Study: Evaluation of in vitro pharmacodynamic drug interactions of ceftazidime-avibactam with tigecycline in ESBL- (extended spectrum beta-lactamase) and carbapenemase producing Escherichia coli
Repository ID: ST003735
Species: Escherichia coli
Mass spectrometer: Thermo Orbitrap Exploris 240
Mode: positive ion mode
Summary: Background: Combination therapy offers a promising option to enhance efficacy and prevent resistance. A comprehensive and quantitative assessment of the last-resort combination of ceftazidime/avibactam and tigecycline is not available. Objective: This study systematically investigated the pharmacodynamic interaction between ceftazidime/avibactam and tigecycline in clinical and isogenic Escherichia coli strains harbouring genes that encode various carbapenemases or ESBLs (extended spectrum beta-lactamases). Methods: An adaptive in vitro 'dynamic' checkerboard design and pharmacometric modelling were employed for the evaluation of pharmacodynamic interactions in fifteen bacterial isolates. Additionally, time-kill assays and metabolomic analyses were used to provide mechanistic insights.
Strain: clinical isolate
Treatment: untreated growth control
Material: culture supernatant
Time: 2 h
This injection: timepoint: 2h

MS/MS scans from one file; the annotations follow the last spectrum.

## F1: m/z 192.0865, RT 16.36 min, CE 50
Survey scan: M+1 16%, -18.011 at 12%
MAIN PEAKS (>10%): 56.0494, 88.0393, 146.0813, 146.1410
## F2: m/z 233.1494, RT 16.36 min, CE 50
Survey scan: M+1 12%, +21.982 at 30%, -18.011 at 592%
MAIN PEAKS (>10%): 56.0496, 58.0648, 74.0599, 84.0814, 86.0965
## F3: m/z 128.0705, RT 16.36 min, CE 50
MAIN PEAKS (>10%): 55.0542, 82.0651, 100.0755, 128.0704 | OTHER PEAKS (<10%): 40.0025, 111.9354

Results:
F1 (192.0865): The ion is C7H14NO5+. Class: Carboxylic acids and derivatives.
Possible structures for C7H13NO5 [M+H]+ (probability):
- 3,4-Dihydroxy-2-(hydroxymethyl)-1-pyrrolidineacetic acid, O=C(O)CN1CC(O)C(O)C1CO, p=4%
- 3-methoxy-2-(methoxycarbonylamino)butanoic acid, COC(=O)NC(C(=O)O)C(C)OC, p=3%
- COC1C(N)CC(O)OC1C(=O)O (in silico), p=3%
- none of these, p=90%
F2 (233.1494): Fragments: 86.0965 C5H12N+, 84.0814 C5H10N+, 74.0599 C3H8NO+, 58.0648 C3H8N+, 56.0496 C3H6N+. C10H21N2O4+; most likely C10H20N2O4 as [M+H]+. No structure assigned. Class: Carboxylic acids and derivatives.
Possible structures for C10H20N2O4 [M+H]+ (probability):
- Threonylleucine, CC(C)CC(NC(=O)C(N)C(C)O)C(=O)O, p=29%
- none of these, p=71%
F3 (128.0705): The ion is C6H10NO2+.
Possible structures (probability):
- O=C(O)C1=NCCCC1 as [M+H]+, p=31%
- Isoguvacine, O=C(O)C1=CCNCC1 as [M+H]+, p=7%
- O=C(O)C1CCC(O)CN1 as [M+H-H2O]+, p=4%
- 4-Methylene-proline, C=C1CNC(C(=O)O)C1 as [M+H]+, p=4%
- none of these, p=54%
